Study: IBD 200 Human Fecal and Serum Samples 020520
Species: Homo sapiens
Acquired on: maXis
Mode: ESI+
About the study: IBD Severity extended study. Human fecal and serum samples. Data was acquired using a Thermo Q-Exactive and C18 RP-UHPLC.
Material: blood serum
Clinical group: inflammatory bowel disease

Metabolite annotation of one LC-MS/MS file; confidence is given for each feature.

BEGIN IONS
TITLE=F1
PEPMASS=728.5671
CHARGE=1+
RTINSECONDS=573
123.0416 26
175.1475 23
184.0734 999
185.0788 47
267.1251 25
294.3128 24
337.2739 533 C21H37O3+
338.2790 105
339.2864 74
340.2950 24
390.2775 28
392.2924 78 C20H43NO4P+
393.2993 26
541.4850 21
542.4855 36
587.5358 31
665.4714 22
666.4685 27
667.4875 24
725.5471 30
726.5411 31
728.5616 23 precursor
END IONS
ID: Ion formula C41H79NO7P+; adduct and structure open. Likely class: Glycerophospholipids. Estimated probability 0.94.

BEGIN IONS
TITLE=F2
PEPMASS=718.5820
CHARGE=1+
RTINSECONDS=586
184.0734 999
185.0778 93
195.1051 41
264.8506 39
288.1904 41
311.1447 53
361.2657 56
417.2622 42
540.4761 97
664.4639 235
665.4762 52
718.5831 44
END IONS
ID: Level 3: PC O-32:1 | C40H80NO7P | [M+H]+.

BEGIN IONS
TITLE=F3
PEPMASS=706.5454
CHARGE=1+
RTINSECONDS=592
86.0961 67 C5H12N+
133.0888 26
147.1013 33
184.0731 999
185.0786 156
186.0784 53
264.2710 58
265.2691 115
266.2736 70
521.5073 27
523.5202 52
563.5391 26
564.5417 37
615.3573 28
645.4495 31
702.5490 34
703.6402 26
704.5632 37
706.5473 53 precursor
END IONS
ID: Level 3: PC 30:0 | C38H76NO8P | [M+H]+.
